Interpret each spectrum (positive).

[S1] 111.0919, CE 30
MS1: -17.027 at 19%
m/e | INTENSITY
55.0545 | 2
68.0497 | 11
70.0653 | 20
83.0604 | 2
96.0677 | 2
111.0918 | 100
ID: Ion formula C6H11N2+; adduct and structure open. (p = 1.00). Retention time: 13.6 min.
Assigned peaks: 55.0545 C4H7+ (C2H4N2 lost) | 68.0497 C4H6N+ (C2H5N lost) | 70.0653 C4H8N+ (C2H3N lost) | 83.0604 C4H7N2+ (C2H4 lost) | 111.0918 C6H11N2+ precursor

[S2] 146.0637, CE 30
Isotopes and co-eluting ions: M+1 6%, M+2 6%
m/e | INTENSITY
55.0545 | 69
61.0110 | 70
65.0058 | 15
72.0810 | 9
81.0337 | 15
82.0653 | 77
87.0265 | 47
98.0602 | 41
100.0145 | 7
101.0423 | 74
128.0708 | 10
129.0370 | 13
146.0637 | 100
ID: Ion formula C6H12NOS+; adduct and structure open. Likely class: Sulfoxides. (p = 1.00). Retention time: 13.6 min.
Assigned peaks: 55.0545 C4H7+ (C2H5NOS lost) | 61.0110 C2H5S+ (C4H7NO lost) | 65.0058 CH5OS+ (C5H7N lost) | 72.0810 C4H10N+ (C2H2OS lost) | 81.0337 C5H5O+ (CH7NS lost) | 82.0653 C5H8N+ (CH4OS lost) | 87.0265 C4H7S+ (C2H5NO lost) | 98.0602 C5H8NO+ (CH4S lost) | 101.0423 C5H9S+ (CH3NO lost) | 129.0370 C6H9OS+ (NH3 lost) | 146.0637 C6H12NOS+ precursor

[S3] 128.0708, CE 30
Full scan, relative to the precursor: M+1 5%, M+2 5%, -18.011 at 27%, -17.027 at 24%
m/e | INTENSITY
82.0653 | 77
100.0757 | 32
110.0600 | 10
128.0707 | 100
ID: Ion formula C6H10NO2+; adduct and structure open. Likely class: Carboxylic acids and derivatives. (p = 0.99). Retention time: 13.6 min.
Assigned peaks: 82.0653 C5H8N+ (CH2O2 lost) | 100.0757 C5H10NO+ (CO lost) | 110.0600 C6H8NO+ (H2O lost) | 128.0707 C6H10NO2+ precursor

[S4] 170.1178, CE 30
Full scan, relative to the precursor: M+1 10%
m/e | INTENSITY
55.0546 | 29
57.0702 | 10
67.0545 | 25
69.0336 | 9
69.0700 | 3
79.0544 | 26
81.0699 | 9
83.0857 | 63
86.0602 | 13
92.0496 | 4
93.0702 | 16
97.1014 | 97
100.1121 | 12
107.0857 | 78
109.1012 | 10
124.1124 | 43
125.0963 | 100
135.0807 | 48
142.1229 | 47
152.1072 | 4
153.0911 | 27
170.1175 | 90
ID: Ion formula C9H16NO2+; adduct and structure open. (p = 1.00). Retention time: 13.6 min.
Assigned peaks: 55.0546 C4H7+ (C5H9NO2 lost) | 57.0702 C4H9+ (C5H7NO2 lost) | 67.0545 C5H7+ (C4H9NO2 lost) | 69.0336 C4H5O+ (C5H11NO lost) | 79.0544 C6H7+ (C3H9NO2 lost) | 81.0699 C6H9+ (C3H7NO2 lost) | 83.0857 C6H11+ (C3H5NO2 lost) | 86.0602 C4H8NO+ (C5H8O lost) | 92.0496 C6H6N+ (C3H10O2 lost) | 93.0702 C7H9+ (C2H7NO2 lost) | 97.1014 C7H13+ (C2H3NO2 lost) | 100.1121 C6H14N+ (C3H2O2 lost) | 107.0857 C8H11+ (CH5NO2 lost) | 109.1012 C8H13+ (CH3NO2 lost) | 124.1124 C8H14N+ (CH2O2 lost) | 125.0963 C8H13O+ (CH3NO lost) | 135.0807 C9H11O+ (H2O + NH3 lost) | 142.1229 C8H16NO+ (CO lost) | 152.1072 C9H14NO+ (H2O lost) | 153.0911 C9H13O2+ (NH3 lost) | 170.1175 C9H16NO2+ precursor

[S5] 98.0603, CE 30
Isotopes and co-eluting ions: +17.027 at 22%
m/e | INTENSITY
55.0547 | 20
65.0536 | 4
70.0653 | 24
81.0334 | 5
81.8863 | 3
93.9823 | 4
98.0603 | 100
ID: Ion formula C5H8NO+; adduct and structure open. Possibly formed in the source. (p = 1.00). Retention time: 13.7 min.
Assigned peaks: 55.0547 C4H7+ (HNCO lost) | 70.0653 C4H8N+ (CO lost) | 81.0334 C5H5O+ (NH3 lost) | 98.0603 C5H8NO+ precursor

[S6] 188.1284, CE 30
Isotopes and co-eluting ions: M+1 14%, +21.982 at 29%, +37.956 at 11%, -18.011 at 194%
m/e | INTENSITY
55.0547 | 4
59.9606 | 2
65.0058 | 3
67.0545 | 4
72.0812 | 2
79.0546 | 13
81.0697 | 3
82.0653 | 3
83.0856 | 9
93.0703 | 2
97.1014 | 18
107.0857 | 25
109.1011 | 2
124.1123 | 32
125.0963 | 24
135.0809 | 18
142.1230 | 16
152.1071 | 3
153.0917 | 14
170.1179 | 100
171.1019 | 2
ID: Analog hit: Azelaic acid | O=C(O)CCCCCCCC(=O)O | [M+H]+ | delta -0.9840 | +HN -O. Ion C9H18NO3+, neutral C9H17NO3. The scaffold is a hypothesis. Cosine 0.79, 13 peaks. Retention time: 13.7 min.
Assigned peaks: 55.0547 C4H7+ (C5H11NO3 lost) | 67.0545 C5H7+ (C4H11NO3 lost) | 79.0546 C6H7+ (C3H11NO3 lost) | 81.0697 C6H9+ (C3H9NO3 lost) | 82.0653 C5H8N+ (C4H10O3 lost) | 83.0856 C6H11+ (C3H7NO3 lost) | 93.0703 C7H9+ (C2H9NO3 lost) | 97.1014 C7H13+ (C2H5NO3 lost) | 107.0857 C8H11+ (CH7NO3 lost) | 109.1011 C8H13+ (CH5NO3 lost) | 124.1123 C8H14N+ (CH2O2 + H2O lost) | 125.0963 C8H13O+ (CH5NO2 lost) | 135.0809 C9H11O+ (2 H2O + NH3 lost) | 142.1230 C8H16NO+ (CH2O2 lost) | 152.1071 C9H14NO+ (2 H2O lost) | 153.0917 C9H13O2+ (H2O + NH3 lost) | 170.1179 C9H16NO2+ (H2O lost) | 171.1019 C9H15O3+ (NH3 lost)

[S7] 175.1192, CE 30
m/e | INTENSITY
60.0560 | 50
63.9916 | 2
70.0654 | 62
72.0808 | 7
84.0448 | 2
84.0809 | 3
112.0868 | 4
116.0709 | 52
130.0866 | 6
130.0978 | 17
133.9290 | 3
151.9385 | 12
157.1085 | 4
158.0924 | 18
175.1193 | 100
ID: Neutral formula C6H14N4O2 ([M+H]+); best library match Arginine, SMILES NC(N)=NCCCC(N)C(=O)O. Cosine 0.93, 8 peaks. Retention time: 13.7 min.
Assigned peaks: 70.0654 C4H8N+ (C2H7N3O2 lost) | 72.0808 C4H10N+ (C2H5N3O2 lost) | 112.0868 C5H10N3+ (CH5NO2 lost) | 116.0709 C5H10NO2+ (CH5N3 lost) | 130.0978 C5H12N3O+ (CH3NO lost) | 157.1085 C6H13N4O+ (H2O lost) | 158.0924 C6H12N3O2+ (NH3 lost) | 175.1193 C6H15N4O2+ precursor

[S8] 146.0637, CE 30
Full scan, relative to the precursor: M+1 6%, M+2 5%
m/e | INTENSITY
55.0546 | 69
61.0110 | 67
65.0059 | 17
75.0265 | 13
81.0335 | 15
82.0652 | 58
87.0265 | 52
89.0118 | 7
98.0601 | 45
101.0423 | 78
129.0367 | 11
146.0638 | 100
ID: Ion formula C6H12NOS+; adduct and structure open. Likely class: Sulfoxides. (p = 1.00). Retention time: 13.7 min.
Assigned peaks: 55.0546 C4H7+ (C2H5NOS lost) | 61.0110 C2H5S+ (C4H7NO lost) | 65.0059 CH5OS+ (C5H7N lost) | 75.0265 C3H7S+ (C3H5NO lost) | 81.0335 C5H5O+ (CH7NS lost) | 82.0652 C5H8N+ (CH4OS lost) | 87.0265 C4H7S+ (C2H5NO lost) | 98.0601 C5H8NO+ (CH4S lost) | 101.0423 C5H9S+ (CH3NO lost) | 129.0367 C6H9OS+ (NH3 lost) | 146.0638 C6H12NOS+ precursor

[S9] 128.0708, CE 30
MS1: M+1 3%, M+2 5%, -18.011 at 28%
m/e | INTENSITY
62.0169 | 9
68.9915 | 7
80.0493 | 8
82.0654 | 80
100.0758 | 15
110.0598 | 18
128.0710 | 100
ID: Ion formula C6H10NO2+; adduct and structure open. (p = 1.00). Retention time: 13.7 min.
Assigned peaks: 80.0493 C5H6N+ (CH4O2 lost) | 82.0654 C5H8N+ (CH2O2 lost) | 100.0758 C5H10NO+ (CO lost) | 110.0598 C6H8NO+ (H2O lost) | 128.0710 C6H10NO2+ precursor

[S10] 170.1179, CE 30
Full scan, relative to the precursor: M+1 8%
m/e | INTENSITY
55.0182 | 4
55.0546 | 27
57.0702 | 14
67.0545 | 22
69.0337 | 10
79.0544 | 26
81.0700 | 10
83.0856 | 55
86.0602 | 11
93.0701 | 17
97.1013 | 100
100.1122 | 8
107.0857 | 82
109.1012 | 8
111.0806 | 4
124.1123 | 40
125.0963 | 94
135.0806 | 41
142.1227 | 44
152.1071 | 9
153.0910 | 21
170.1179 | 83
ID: Ion formula C9H16NO2+; adduct and structure open. (p = 1.00). Retention time: 13.7 min.
Assigned peaks: 55.0182 C3H3O+ (C6H13NO lost) | 55.0546 C4H7+ (C5H9NO2 lost) | 57.0702 C4H9+ (C5H7NO2 lost) | 67.0545 C5H7+ (C4H9NO2 lost) | 69.0337 C4H5O+ (C5H11NO lost) | 79.0544 C6H7+ (C3H9NO2 lost) | 81.0700 C6H9+ (C3H7NO2 lost) | 83.0856 C6H11+ (C3H5NO2 lost) | 86.0602 C4H8NO+ (C5H8O lost) | 93.0701 C7H9+ (C2H7NO2 lost) | 97.1013 C7H13+ (C2H3NO2 lost) | 100.1122 C6H14N+ (C3H2O2 lost) | 107.0857 C8H11+ (CH5NO2 lost) | 109.1012 C8H13+ (CH3NO2 lost) | 111.0806 C7H11O+ (C2H5NO lost) | 124.1123 C8H14N+ (CH2O2 lost) | 125.0963 C8H13O+ (CH3NO lost) | 135.0806 C9H11O+ (H2O + NH3 lost) | 142.1227 C8H16NO+ (CO lost) | 152.1071 C9H14NO+ (H2O lost) | 153.0910 C9H13O2+ (NH3 lost) | 170.1179 C9H16NO2+ precursor

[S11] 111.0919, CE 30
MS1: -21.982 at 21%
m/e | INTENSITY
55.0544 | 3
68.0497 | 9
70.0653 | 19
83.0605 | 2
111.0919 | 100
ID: Ion formula C6H11N2+; adduct and structure open. (p = 1.00). Retention time: 13.7 min.
Assigned peaks: 55.0544 C4H7+ (C2H4N2 lost) | 68.0497 C4H6N+ (C2H5N lost) | 70.0653 C4H8N+ (C2H3N lost) | 83.0605 C4H7N2+ (C2H4 lost) | 111.0919 C6H11N2+ precursor

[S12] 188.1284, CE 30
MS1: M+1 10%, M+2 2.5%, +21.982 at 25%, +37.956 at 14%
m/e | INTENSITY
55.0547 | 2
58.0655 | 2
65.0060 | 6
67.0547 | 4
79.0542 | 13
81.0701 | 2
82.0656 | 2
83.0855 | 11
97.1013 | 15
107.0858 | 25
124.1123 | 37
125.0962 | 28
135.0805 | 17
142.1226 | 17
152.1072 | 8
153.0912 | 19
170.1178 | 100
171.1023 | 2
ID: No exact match. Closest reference: Azelaic acid, O=C(O)CCCCCCCC(=O)O ([M+H]+ 189.1121), shifted by -0.9840 (+HN -O). Likely C9H17NO3, observed as [M+H]+. The formula is firmer than the structure. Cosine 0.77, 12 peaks. Retention time: 13.7 min.
Assigned peaks: 55.0547 C4H7+ (C5H11NO3 lost) | 67.0547 C5H7+ (C4H11NO3 lost) | 79.0542 C6H7+ (C3H11NO3 lost) | 81.0701 C6H9+ (C3H9NO3 lost) | 82.0656 C5H8N+ (C4H10O3 lost) | 83.0855 C6H11+ (C3H7NO3 lost) | 97.1013 C7H13+ (C2H5NO3 lost) | 107.0858 C8H11+ (CH7NO3 lost) | 124.1123 C8H14N+ (CH2O2 + H2O lost) | 125.0962 C8H13O+ (CH5NO2 lost) | 135.0805 C9H11O+ (2 H2O + NH3 lost) | 142.1226 C8H16NO+ (CH2O2 lost) | 152.1072 C9H14NO+ (2 H2O lost) | 153.0912 C9H13O2+ (H2O + NH3 lost) | 170.1178 C9H16NO2+ (H2O lost) | 171.1023 C9H15O3+ (NH3 lost)

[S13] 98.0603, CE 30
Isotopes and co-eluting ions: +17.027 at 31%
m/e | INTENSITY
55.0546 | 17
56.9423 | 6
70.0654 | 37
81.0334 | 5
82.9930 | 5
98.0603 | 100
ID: Ion formula C5H8NO+; adduct and structure open. Possibly formed in the source. (p = 1.00). Retention time: 13.7 min.
Assigned peaks: 55.0546 C4H7+ (HNCO lost) | 70.0654 C4H8N+ (CO lost) | 81.0334 C5H5O+ (NH3 lost) | 98.0603 C5H8NO+ precursor

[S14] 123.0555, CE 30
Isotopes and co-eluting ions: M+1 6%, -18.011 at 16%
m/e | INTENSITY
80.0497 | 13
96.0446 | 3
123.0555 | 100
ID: [M+H]+ of C6H6N2O: Nicotinamide, NC(=O)c1cccnc1. (p = 0.91). Retention time: 13.7 min.
Possible structures for C6H6N2O [M+H]+ (probability): Nicotinamide, NC(=O)c1cccnc1 (91%) | other (9%)
Assigned peaks: 80.0497 C5H6N+ (HNCO lost) | 96.0446 C5H6NO+ (HCN lost) | 123.0555 C6H7N2O+ precursor

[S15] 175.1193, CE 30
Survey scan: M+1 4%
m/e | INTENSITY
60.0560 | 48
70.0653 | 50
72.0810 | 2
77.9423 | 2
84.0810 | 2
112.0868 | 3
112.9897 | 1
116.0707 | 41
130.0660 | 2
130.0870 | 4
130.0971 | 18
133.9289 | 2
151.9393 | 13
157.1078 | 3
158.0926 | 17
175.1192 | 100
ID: Putatively Arginine (C6H14N4O2, [M+H]+): NC(N)=NCCCC(N)C(=O)O. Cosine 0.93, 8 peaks. Retention time: 13.7 min.
Assigned peaks: 70.0653 C4H8N+ (C2H7N3O2 lost) | 72.0810 C4H10N+ (C2H5N3O2 lost) | 112.0868 C5H10N3+ (CH5NO2 lost) | 116.0707 C5H10NO2+ (CH5N3 lost) | 130.0971 C5H12N3O+ (CH3NO lost) | 157.1078 C6H13N4O+ (H2O lost) | 158.0926 C6H12N3O2+ (NH3 lost) | 175.1192 C6H15N4O2+ precursor

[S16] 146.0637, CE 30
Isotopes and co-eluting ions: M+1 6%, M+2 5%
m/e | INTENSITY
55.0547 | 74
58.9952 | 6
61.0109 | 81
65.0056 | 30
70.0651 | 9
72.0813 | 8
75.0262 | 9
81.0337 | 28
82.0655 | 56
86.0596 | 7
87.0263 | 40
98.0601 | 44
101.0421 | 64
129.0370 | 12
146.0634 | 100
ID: Ion formula C6H12NOS+; adduct and structure open. Likely class: Sulfoxides. (p = 1.00). Retention time: 13.7 min.
Assigned peaks: 55.0547 C4H7+ (C2H5NOS lost) | 58.9952 C2H3S+ (C4H9NO lost) | 61.0109 C2H5S+ (C4H7NO lost) | 65.0056 CH5OS+ (C5H7N lost) | 70.0651 C4H8N+ (C2H4OS lost) | 72.0813 C4H10N+ (C2H2OS lost) | 75.0262 C3H7S+ (C3H5NO lost) | 81.0337 C5H5O+ (CH7NS lost) | 82.0655 C5H8N+ (CH4OS lost) | 86.0596 C4H8NO+ (C2H4S lost) | 87.0263 C4H7S+ (C2H5NO lost) | 98.0601 C5H8NO+ (CH4S lost) | 101.0421 C5H9S+ (CH3NO lost) | 129.0370 C6H9OS+ (NH3 lost) | 146.0634 C6H12NOS+ precursor

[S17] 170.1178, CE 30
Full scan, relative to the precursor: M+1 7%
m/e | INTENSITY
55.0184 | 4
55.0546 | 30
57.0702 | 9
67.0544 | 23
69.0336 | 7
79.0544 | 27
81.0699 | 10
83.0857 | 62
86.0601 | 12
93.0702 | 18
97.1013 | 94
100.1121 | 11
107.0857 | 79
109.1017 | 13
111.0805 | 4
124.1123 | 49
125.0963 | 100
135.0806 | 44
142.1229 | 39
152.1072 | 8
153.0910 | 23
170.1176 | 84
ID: Ion formula C9H16NO2+; adduct and structure open. (p = 1.00). Retention time: 13.8 min.
Assigned peaks: 55.0184 C3H3O+ (C6H13NO lost) | 55.0546 C4H7+ (C5H9NO2 lost) | 57.0702 C4H9+ (C5H7NO2 lost) | 67.0544 C5H7+ (C4H9NO2 lost) | 69.0336 C4H5O+ (C5H11NO lost) | 79.0544 C6H7+ (C3H9NO2 lost) | 81.0699 C6H9+ (C3H7NO2 lost) | 83.0857 C6H11+ (C3H5NO2 lost) | 86.0601 C4H8NO+ (C5H8O lost) | 93.0702 C7H9+ (C2H7NO2 lost) | 97.1013 C7H13+ (C2H3NO2 lost) | 100.1121 C6H14N+ (C3H2O2 lost) | 107.0857 C8H11+ (CH5NO2 lost) | 109.1017 C8H13+ (CH3NO2 lost) | 124.1123 C8H14N+ (CH2O2 lost) | 125.0963 C8H13O+ (CH3NO lost) | 135.0806 C9H11O+ (H2O + NH3 lost) | 142.1229 C8H16NO+ (CO lost) | 152.1072 C9H14NO+ (H2O lost) | 153.0910 C9H13O2+ (NH3 lost) | 170.1176 C9H16NO2+ precursor

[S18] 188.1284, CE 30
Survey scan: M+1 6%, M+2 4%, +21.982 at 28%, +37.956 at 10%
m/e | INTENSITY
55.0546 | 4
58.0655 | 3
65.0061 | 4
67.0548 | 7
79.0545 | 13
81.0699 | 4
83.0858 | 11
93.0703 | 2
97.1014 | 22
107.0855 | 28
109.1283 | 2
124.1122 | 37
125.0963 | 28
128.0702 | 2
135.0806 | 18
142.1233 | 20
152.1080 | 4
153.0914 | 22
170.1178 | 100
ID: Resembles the [M+H]+ spectrum of Azelaic acid (O=C(O)CCCCCCCC(=O)O, m/z 189.1121); the precursor differs by +HN -O. So [M+H]+ of C9H17NO3. The formula is firmer than the structure. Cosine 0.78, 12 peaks. Retention time: 13.8 min.
Assigned peaks: 55.0546 C4H7+ (C5H11NO3 lost) | 67.0548 C5H7+ (C4H11NO3 lost) | 79.0545 C6H7+ (C3H11NO3 lost) | 81.0699 C6H9+ (C3H9NO3 lost) | 83.0858 C6H11+ (C3H7NO3 lost) | 93.0703 C7H9+ (C2H9NO3 lost) | 97.1014 C7H13+ (C2H5NO3 lost) | 107.0855 C8H11+ (CH7NO3 lost) | 124.1122 C8H14N+ (CH2O2 + H2O lost) | 125.0963 C8H13O+ (CH5NO2 lost) | 135.0806 C9H11O+ (2 H2O + NH3 lost) | 142.1233 C8H16NO+ (CH2O2 lost) | 152.1080 C9H14NO+ (2 H2O lost) | 153.0914 C9H13O2+ (H2O + NH3 lost) | 170.1178 C9H16NO2+ (H2O lost)

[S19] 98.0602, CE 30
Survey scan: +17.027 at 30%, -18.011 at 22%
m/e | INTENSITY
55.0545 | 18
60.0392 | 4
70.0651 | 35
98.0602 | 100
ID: Ion formula C5H8NO+; adduct and structure open. Possibly formed in the source. (p = 0.99). Retention time: 13.8 min.
Assigned peaks: 55.0545 C4H7+ (HNCO lost) | 70.0651 C4H8N+ (CO lost) | 98.0602 C5H8NO+ precursor

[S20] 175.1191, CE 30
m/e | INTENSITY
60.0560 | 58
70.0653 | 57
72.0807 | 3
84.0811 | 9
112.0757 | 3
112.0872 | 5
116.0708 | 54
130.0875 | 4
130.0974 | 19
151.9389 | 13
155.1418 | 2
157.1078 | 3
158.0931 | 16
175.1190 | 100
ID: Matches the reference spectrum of Arginine. Formula C6H14N4O2, ion [M+H]+, structure NC(N)=NCCCC(N)C(=O)O. Class: Organic acids and derivatives > Carboxylic acids and derivatives. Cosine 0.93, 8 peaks. Retention time: 13.8 min.
Assigned peaks: 70.0653 C4H8N+ (C2H7N3O2 lost) | 72.0807 C4H10N+ (C2H5N3O2 lost) | 112.0872 C5H10N3+ (CH5NO2 lost) | 116.0708 C5H10NO2+ (CH5N3 lost) | 130.0974 C5H12N3O+ (CH3NO lost) | 157.1078 C6H13N4O+ (H2O lost) | 158.0931 C6H12N3O2+ (NH3 lost) | 175.1190 C6H15N4O2+ precursor

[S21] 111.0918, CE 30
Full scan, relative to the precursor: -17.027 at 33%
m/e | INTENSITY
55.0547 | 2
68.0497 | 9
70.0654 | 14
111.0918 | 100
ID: Ion formula C6H11N2+; adduct and structure open. (p = 1.00). Retention time: 13.8 min.
Assigned peaks: 55.0547 C4H7+ (C2H4N2 lost) | 68.0497 C4H6N+ (C2H5N lost) | 70.0654 C4H8N+ (C2H3N lost) | 111.0918 C6H11N2+ precursor

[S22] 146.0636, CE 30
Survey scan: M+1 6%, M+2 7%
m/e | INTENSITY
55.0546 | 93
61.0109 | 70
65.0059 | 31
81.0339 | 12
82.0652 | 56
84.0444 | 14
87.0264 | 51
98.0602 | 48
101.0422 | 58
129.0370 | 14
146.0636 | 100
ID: Ion formula C6H12NOS+; adduct and structure open. (p = 1.00). Retention time: 13.8 min.
Assigned peaks: 55.0546 C4H7+ (C2H5NOS lost) | 61.0109 C2H5S+ (C4H7NO lost) | 65.0059 CH5OS+ (C5H7N lost) | 81.0339 C5H5O+ (CH7NS lost) | 82.0652 C5H8N+ (CH4OS lost) | 84.0444 C4H6NO+ (C2H6S lost) | 87.0264 C4H7S+ (C2H5NO lost) | 98.0602 C5H8NO+ (CH4S lost) | 101.0422 C5H9S+ (CH3NO lost) | 129.0370 C6H9OS+ (NH3 lost) | 146.0636 C6H12NOS+ precursor

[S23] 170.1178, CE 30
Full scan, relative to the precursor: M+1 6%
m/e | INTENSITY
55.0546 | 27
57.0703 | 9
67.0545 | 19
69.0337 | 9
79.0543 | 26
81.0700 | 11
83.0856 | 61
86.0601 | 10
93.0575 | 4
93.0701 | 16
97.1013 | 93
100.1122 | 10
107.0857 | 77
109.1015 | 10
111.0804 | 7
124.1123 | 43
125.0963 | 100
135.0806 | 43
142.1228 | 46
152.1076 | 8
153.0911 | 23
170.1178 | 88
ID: Ion formula C9H16NO2+; adduct and structure open. (p = 1.00). Retention time: 13.8 min.
Assigned peaks: 55.0546 C4H7+ (C5H9NO2 lost) | 57.0703 C4H9+ (C5H7NO2 lost) | 67.0545 C5H7+ (C4H9NO2 lost) | 69.0337 C4H5O+ (C5H11NO lost) | 79.0543 C6H7+ (C3H9NO2 lost) | 81.0700 C6H9+ (C3H7NO2 lost) | 83.0856 C6H11+ (C3H5NO2 lost) | 86.0601 C4H8NO+ (C5H8O lost) | 93.0701 C7H9+ (C2H7NO2 lost) | 97.1013 C7H13+ (C2H3NO2 lost) | 100.1122 C6H14N+ (C3H2O2 lost) | 107.0857 C8H11+ (CH5NO2 lost) | 109.1015 C8H13+ (CH3NO2 lost) | 111.0804 C7H11O+ (C2H5NO lost) | 124.1123 C8H14N+ (CH2O2 lost) | 125.0963 C8H13O+ (CH3NO lost) | 135.0806 C9H11O+ (H2O + NH3 lost) | 142.1228 C8H16NO+ (CO lost) | 152.1076 C9H14NO+ (H2O lost) | 153.0911 C9H13O2+ (NH3 lost) | 170.1178 C9H16NO2+ precursor

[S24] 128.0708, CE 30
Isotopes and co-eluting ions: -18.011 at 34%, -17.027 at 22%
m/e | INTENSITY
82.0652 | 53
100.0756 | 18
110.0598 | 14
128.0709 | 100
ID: Ion formula C6H10NO2+; adduct and structure open. (p = 1.00). Retention time: 13.8 min.
Assigned peaks: 82.0652 C5H8N+ (CH2O2 lost) | 100.0756 C5H10NO+ (CO lost) | 110.0598 C6H8NO+ (H2O lost) | 128.0709 C6H10NO2+ precursor

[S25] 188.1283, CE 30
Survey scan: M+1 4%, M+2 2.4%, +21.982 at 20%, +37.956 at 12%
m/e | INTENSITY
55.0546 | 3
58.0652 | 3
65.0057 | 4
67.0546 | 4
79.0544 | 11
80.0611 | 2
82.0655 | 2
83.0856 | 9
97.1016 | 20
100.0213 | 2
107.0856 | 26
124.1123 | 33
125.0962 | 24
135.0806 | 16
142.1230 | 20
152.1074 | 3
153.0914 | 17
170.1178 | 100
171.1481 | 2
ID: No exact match. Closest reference: Azelaic acid, O=C(O)CCCCCCCC(=O)O ([M+H]+ 189.1121), shifted by -0.9840 (+HN -O). That gives C9H17NO3 ([M+H]+). The formula is firmer than the structure. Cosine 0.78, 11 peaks. Retention time: 13.8 min.
Assigned peaks: 55.0546 C4H7+ (C5H11NO3 lost) | 67.0546 C5H7+ (C4H11NO3 lost) | 79.0544 C6H7+ (C3H11NO3 lost) | 82.0655 C5H8N+ (C4H10O3 lost) | 83.0856 C6H11+ (C3H7NO3 lost) | 97.1016 C7H13+ (C2H5NO3 lost) | 107.0856 C8H11+ (CH7NO3 lost) | 124.1123 C8H14N+ (CH2O2 + H2O lost) | 125.0962 C8H13O+ (CH5NO2 lost) | 135.0806 C9H11O+ (2 H2O + NH3 lost) | 142.1230 C8H16NO+ (CH2O2 lost) | 152.1074 C9H14NO+ (2 H2O lost) | 153.0914 C9H13O2+ (H2O + NH3 lost) | 170.1178 C9H16NO2+ (H2O lost)

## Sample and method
Species: Arabidopsis thaliana
Instrument: Thermo Q Exactive HF hybrid Orbitrap
Sample: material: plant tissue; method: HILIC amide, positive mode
Title: Arabidopsis Nit1 knockout metabolomics
